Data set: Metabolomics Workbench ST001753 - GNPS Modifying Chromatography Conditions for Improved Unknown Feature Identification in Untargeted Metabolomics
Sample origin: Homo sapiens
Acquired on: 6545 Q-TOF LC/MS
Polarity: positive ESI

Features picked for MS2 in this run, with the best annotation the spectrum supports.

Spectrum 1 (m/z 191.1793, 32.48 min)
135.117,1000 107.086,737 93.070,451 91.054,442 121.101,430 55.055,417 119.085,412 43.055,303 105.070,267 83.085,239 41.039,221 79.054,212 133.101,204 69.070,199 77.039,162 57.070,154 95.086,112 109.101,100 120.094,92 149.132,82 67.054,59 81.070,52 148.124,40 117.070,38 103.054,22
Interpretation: The ion is C14H23+. Estimated probability 1.00.
Annotated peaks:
  41.039: C3H5+
  43.055: C3H7+
  55.055: C4H7+
  57.070: C4H9+
  67.054: C5H7+
  69.070: C5H9+
  77.039: C6H5+
  79.054: C6H7+
  81.070: C6H9+
  83.085: C6H11+
  91.054: C7H7+
  93.070: C7H9+ loss of C7H14
  95.086: C7H11+ loss of C7H12
  105.070: C8H9+ loss of C6H14
  107.086: C8H11+ loss of C6H12
  109.101: C8H13+ loss of C6H10
  119.085: C9H11+ loss of C5H12
  121.101: C9H13+ loss of C5H10
  133.101: C10H13+ loss of C4H10
  135.117: C10H15+ loss of C4H8
  149.132: C11H17+ loss of C3H6

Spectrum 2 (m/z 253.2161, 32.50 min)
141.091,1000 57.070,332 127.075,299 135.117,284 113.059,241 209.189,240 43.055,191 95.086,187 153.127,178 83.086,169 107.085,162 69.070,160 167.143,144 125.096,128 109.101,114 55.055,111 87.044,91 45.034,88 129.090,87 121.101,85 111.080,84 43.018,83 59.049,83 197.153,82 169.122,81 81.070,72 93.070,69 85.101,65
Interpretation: C16H29O2+; most likely C16H28O2 as [M+H]+. No structure assigned. Estimated probability 0.78.
Annotated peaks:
  43.018: C2H3O+
  43.055: C3H7+
  45.034: C2H5O+
  55.055: C4H7+
  57.070: C4H9+
  59.049: C3H7O+
  69.070: C5H9+
  81.070: C6H9+
  83.086: C6H11+
  85.101: C6H13+
  87.044: C4H7O2+
  93.070: C7H9+
  95.086: C7H11+
  107.085: C8H11+
  109.101: C8H13+
  111.080: C7H11O+
  113.059: C6H9O2+
  121.101: C9H13+
  125.096: C8H13O+
  127.075: C7H11O2+
  129.090: C7H13O2+
  135.117: C10H15+
  141.091: C8H13O2+
  153.127: C10H17O+
  167.143: C11H19O+ loss of C5H10O
  169.122: C10H17O2+ loss of C6H12
  197.153: C12H21O2+ loss of C4H8
  209.189: C14H25O+ loss of C2H4O

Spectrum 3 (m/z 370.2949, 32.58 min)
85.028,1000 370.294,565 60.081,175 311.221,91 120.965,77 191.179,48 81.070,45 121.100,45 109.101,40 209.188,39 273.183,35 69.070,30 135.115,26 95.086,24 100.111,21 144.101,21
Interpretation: CAR 14:1, C21H39NO4, [M+H]+; acylcarnitine by its class-specific fragments. Double-bond position and branching are not determined.
Annotated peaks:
  60.081: C3H10N+
  81.070: C6H9+
  85.028: C4H5O2+
  121.100: C9H13+
  191.179: C14H23+
  311.221: C18H31O4+ loss of C3H9N
  370.294: precursor

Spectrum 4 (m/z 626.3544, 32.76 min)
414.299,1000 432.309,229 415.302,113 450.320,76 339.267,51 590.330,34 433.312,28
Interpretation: C32H52NO11+; most likely C32H51NO11 as [M+H]+. No structure assigned. Class: Steroids and steroid derivatives. Estimated probability 0.96.
Annotated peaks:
  339.267: C24H35O+
  414.299: C26H40NO3+
  432.309: C26H42NO4+
  450.320: C26H44NO5+
Possible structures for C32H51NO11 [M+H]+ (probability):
  CC(CCC(=O)NCC(=O)O)C1CCC2C3CCC4CC(OC5OC(C(=O)O)C(O)C(O)C5O)CCC4(C)C3CC(O)C12C (in silico) (0.17)
  Glycochenodeoxycholic acid 3-glucuronide, CC(CCC(=O)NCC(=O)O)C1CCC2C3C(O)CC4CC(OC5OC(C(=O)O)C(O)C(O)C5O)CCC4(C)C3CCC12C (0.15)
  something else (0.68)

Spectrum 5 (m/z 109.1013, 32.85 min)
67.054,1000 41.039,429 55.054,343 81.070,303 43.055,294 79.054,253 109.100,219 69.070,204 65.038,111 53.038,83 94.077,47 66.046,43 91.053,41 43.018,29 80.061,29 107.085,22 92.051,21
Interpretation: The ion is C8H13+. Estimated probability 0.99.
Annotated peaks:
  41.039: C3H5+ loss of C5H8
  43.055: C3H7+ loss of C5H6
  53.038: C4H5+ loss of C4H8
  55.054: C4H7+ loss of C4H6
  65.038: C5H5+ loss of C3H8
  67.054: C5H7+ loss of C3H6
  69.070: C5H9+ loss of C3H4
  79.054: C6H7+ loss of C2H6
  81.070: C6H9+ loss of C2H4
  109.100: precursor

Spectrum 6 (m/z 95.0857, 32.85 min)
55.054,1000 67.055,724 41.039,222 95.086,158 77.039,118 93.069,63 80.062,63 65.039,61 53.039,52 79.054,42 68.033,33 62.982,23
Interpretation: The ion is C7H11+. Estimated probability 1.00.
Annotated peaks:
  41.039: C3H5+ loss of C4H6
  53.039: C4H5+ loss of C3H6
  55.054: C4H7+ loss of C3H4
  65.039: C5H5+ loss of C2H6
  67.055: C5H7+ loss of C2H4
  79.054: C6H7+ loss of CH4
  95.086: precursor

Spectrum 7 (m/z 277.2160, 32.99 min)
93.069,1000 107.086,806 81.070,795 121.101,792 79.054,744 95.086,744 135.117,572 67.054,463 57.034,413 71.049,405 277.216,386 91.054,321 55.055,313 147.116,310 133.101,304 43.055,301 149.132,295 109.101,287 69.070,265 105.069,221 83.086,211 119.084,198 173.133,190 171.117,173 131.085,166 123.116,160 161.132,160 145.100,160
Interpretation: The ion is C18H29O2+. Estimated probability 1.00.
Annotated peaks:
  43.055: C3H7+
  55.055: C4H7+
  57.034: C3H5O+
  67.054: C5H7+
  69.070: C5H9+
  71.049: C4H7O+
  79.054: C6H7+
  81.070: C6H9+
  83.086: C6H11+
  91.054: C7H7+
  93.069: C7H9+
  95.086: C7H11+
  105.069: C8H9+
  107.086: C8H11+
  109.101: C8H13+
  121.101: C9H13+
  123.116: C9H15+
  131.085: C10H11+
  133.101: C10H13+
  135.117: C10H15+
  147.116: C11H15+
  149.132: C11H17+
  161.132: C12H17+
  173.133: C13H17+
  277.216: precursor

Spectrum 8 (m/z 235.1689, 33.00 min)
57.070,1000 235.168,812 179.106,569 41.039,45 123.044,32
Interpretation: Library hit: 3,5-Ditert-butyl-4-hydroxybenzaldehyde; C15H22O2; [M+H]+; CC(C)(C)c1cc(C=O)cc(C(C)(C)C)c1O. Could also be Petasol (C=C(C)C1CC2(C)C(=CC1=O)CCC(O)C2C). Class: Organic oxygen compounds / Organooxygen compounds.
Annotated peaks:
  57.070: C4H9+
  123.044: C7H7O2+
  179.106: C11H15O2+ loss of C4H8
  235.168: precursor

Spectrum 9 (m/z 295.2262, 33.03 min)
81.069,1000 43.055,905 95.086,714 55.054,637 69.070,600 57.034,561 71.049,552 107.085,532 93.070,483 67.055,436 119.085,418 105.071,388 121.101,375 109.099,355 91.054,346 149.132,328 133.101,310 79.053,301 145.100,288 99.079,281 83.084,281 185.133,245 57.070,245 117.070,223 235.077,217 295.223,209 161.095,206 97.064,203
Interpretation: The ion is C18H31O3+. Estimated probability 1.00.
Annotated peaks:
  43.055: C3H7+
  55.054: C4H7+
  57.034: C3H5O+
  57.070: C4H9+
  67.055: C5H7+
  69.070: C5H9+
  71.049: C4H7O+
  79.053: C6H7+
  81.069: C6H9+
  83.084: C6H11+
  91.054: C7H7+
  93.070: C7H9+
  95.086: C7H11+
  97.064: C6H9O+
  99.079: C6H11O+
  107.085: C8H11+
  117.070: C9H9+
  119.085: C9H11+
  121.101: C9H13+
  133.101: C10H13+
  149.132: C11H17+
  295.223: precursor

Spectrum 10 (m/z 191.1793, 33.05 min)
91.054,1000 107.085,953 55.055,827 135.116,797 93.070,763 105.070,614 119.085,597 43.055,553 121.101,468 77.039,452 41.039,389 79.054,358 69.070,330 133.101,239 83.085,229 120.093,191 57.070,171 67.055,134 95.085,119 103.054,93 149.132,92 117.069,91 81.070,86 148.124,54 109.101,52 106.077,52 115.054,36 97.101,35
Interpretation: The ion is C14H23+. May be an in-source fragment. Estimated probability 1.00.
Annotated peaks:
  41.039: C3H5+
  43.055: C3H7+
  55.055: C4H7+
  57.070: C4H9+
  67.055: C5H7+
  69.070: C5H9+
  77.039: C6H5+
  79.054: C6H7+
  81.070: C6H9+
  83.085: C6H11+
  91.054: C7H7+
  93.070: C7H9+ loss of C7H14
  95.085: C7H11+ loss of C7H12
  105.070: C8H9+ loss of C6H14
  107.085: C8H11+ loss of C6H12
  109.101: C8H13+ loss of C6H10
  119.085: C9H11+ loss of C5H12
  120.093: C9H12+•
  121.101: C9H13+ loss of C5H10
  133.101: C10H13+ loss of C4H10
  135.116: C10H15+ loss of C4H8
  149.132: C11H17+ loss of C3H6

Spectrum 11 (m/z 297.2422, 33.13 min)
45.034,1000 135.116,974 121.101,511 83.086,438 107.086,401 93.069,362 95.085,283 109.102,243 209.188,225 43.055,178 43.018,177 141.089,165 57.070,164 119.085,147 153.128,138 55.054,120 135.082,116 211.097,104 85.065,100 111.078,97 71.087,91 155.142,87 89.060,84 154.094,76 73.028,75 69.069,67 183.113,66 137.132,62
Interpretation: The ion is C18H33O3+. Estimated probability 0.99.
Annotated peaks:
  43.018: C2H3O+
  43.055: C3H7+
  45.034: C2H5O+
  55.054: C4H7+
  57.070: C4H9+
  69.069: C5H9+
  73.028: C3H5O2+
  83.086: C6H11+
  85.065: C5H9O+
  93.069: C7H9+
  95.085: C7H11+
  107.086: C8H11+
  109.102: C8H13+
  119.085: C9H11+
  121.101: C9H13+
  135.116: C10H15+
  137.132: C10H17+
  153.128: C10H17O+
  155.142: C10H19O+

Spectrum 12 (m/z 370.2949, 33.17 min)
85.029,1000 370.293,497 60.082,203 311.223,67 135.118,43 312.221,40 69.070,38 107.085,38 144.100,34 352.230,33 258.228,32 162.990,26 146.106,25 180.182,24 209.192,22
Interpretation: Lipid: CAR 14:1 (C21H39NO4, [M+H]+). Double-bond position and branching are not determined.
Annotated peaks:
  60.082: C3H10N+
  85.029: C4H5O2+
  370.293: precursor

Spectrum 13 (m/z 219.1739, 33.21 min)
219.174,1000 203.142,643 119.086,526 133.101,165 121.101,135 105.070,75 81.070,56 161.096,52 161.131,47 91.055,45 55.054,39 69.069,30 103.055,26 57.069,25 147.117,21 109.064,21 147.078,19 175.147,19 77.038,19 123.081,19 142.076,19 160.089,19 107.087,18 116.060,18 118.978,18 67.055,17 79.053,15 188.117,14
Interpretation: The ion is C15H23O+. Class: Benzene and substituted derivatives. Estimated probability 1.00.
Annotated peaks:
  55.054: C4H7+
  69.069: C5H9+
  81.070: C6H9+
  91.055: C7H7+
  103.055: C8H7+
  105.070: C8H9+
  119.086: C9H11+
  121.101: C9H13+ loss of C6H10O
  133.101: C10H13+ loss of C5H10O
  161.096: C11H13O+ loss of C4H10
  203.142: C14H19O+ loss of CH4
  219.174: precursor

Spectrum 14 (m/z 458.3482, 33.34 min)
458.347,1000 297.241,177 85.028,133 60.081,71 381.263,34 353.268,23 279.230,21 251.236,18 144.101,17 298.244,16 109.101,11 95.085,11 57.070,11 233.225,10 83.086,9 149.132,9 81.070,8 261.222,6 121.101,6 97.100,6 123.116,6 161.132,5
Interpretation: [M+H]+ of CAR 18:1;O2, C25H47NO6 (rule-based lipid annotation).
Annotated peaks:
  57.070: C4H9+
  60.081: C3H10N+
  81.070: C6H9+
  83.086: C6H11+
  85.028: C4H5O2+
  95.085: C7H11+
  109.101: C8H13+
  144.101: C7H14NO2+
  149.132: C11H17+
  233.225: C17H29+
  251.236: C17H31O+
  279.230: C18H31O2+
  297.241: C18H33O3+
  353.268: C21H37O4+
  381.263: C22H37O5+ loss of C3H11NO
  458.347: precursor

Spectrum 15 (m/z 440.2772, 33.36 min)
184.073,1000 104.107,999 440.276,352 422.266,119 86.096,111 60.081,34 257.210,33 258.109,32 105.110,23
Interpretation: Lipid: LPC 12:0 (C20H42NO7P, [M+H]+). Branching and the place of the chain on the backbone are not determined.
Annotated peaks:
  86.096: C5H12N+
  104.107: C5H14NO+
  184.073: C5H15NO4P+
  422.266: C20H41NO6P+ loss of H2O
  440.276: precursor

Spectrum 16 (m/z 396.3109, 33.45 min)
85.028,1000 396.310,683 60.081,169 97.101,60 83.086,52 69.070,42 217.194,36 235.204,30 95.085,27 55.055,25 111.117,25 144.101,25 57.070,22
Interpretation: The ion is C23H42NO4+. Class: Fatty Acyls. Estimated probability 1.00.
Annotated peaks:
  60.081: C3H10N+
  69.070: C5H9+
  83.086: C6H11+
  85.028: C4H5O2+
  97.101: C7H13+
  396.310: precursor

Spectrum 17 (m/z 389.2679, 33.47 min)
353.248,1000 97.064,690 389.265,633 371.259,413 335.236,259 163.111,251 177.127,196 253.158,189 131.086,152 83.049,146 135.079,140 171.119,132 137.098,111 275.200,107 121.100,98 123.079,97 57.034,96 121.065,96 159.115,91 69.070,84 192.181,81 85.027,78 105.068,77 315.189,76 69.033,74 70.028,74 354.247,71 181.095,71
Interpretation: Unassigned.

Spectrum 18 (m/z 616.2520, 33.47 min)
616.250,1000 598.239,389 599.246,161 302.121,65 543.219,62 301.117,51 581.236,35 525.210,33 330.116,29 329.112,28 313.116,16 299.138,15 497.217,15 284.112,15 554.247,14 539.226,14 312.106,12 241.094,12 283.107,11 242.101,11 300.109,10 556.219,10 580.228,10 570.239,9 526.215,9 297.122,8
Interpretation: Formula C34H32F3N5O3 ([M+H]+), rings plus double bonds: 20. No structure assigned.
Annotated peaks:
  301.117: C14H15N5O3+•
  329.112: C23H15F2+
  543.219: C31H29F2N4O3+ loss of C3H4FN
  581.236: C34H31F2N4O3+ loss of H2FN
  598.239: C34H31F3N5O2+ loss of H2O
  599.246: C34H32F3N5O2+•
  616.250: precursor

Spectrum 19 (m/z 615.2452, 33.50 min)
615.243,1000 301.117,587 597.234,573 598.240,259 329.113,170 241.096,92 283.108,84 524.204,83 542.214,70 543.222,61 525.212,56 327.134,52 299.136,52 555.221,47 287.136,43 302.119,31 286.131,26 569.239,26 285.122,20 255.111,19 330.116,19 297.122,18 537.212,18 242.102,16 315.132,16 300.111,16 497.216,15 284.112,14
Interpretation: C33H35N4O8+; most likely C33H34N4O8 as [M+H]+. No structure assigned. Estimated probability 0.91.
Annotated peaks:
  241.096: C14H13N2O2+
  283.108: C16H15N2O3+
  301.117: C16H17N2O4+
  327.134: C18H19N2O4+
  329.113: C17H17N2O5+
  525.212: C30H29N4O5+ loss of C3H6O3
  542.214: C32H32NO7+ loss of CH3N3O
  543.222: C30H31N4O6+ loss of C3H4O2
  555.221: C31H31N4O6+ loss of C2H4O2
  569.239: C32H33N4O6+ loss of CH2O2
  597.234: C33H33N4O7+ loss of H2O
  598.240: C33H34N4O7+•
  615.243: precursor

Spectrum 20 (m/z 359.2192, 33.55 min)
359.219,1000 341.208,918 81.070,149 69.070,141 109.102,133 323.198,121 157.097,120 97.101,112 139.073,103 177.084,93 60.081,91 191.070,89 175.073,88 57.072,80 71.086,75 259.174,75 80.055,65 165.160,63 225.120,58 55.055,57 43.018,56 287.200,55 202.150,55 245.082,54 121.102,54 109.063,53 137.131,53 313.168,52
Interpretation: The ion is C20H32NaO4+. Estimated probability 0.92.
Annotated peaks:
  43.018: C2H3O+
  55.055: C4H7+
  69.070: C5H9+
  71.086: C5H11+
  81.070: C6H9+
  97.101: C7H13+
  109.102: C8H13+
  139.073: C6H12NaO2+
  175.073: C9H12NaO2+
  191.070: C11H11O3+
  287.200: C19H27O2+ loss of CH5NaO2
  341.208: C20H30NaO3+ loss of H2O
  359.219: precursor

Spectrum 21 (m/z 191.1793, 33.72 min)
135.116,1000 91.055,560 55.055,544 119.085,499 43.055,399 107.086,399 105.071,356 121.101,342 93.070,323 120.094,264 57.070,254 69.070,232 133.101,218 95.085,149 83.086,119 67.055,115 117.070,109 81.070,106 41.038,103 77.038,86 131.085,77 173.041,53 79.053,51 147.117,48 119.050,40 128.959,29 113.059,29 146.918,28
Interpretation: The ion is C14H23+. Estimated probability 1.00.
Annotated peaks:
  41.038: C3H5+
  43.055: C3H7+
  55.055: C4H7+
  57.070: C4H9+
  67.055: C5H7+
  69.070: C5H9+
  77.038: C6H5+
  81.070: C6H9+
  83.086: C6H11+
  91.055: C7H7+
  93.070: C7H9+ loss of C7H14
  95.085: C7H11+ loss of C7H12
  105.071: C8H9+ loss of C6H14
  107.086: C8H11+ loss of C6H12
  119.085: C9H11+ loss of C5H12
  121.101: C9H13+ loss of C5H10
  133.101: C10H13+ loss of C4H10
  135.116: C10H15+ loss of C4H8
  147.117: C11H15+ loss of C3H8

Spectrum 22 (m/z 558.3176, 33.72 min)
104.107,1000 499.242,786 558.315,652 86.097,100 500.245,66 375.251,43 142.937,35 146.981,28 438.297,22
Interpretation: C26H50NNaO8P+; most likely C26H50NO8P as [M+Na]+. No structure assigned. Class: Glycerophospholipids. Estimated probability 0.97.
Annotated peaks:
  86.097: C5H12N+
  104.107: C5H14NO+
  499.242: C23H41NaO8P+ loss of C3H9N
  558.315: precursor
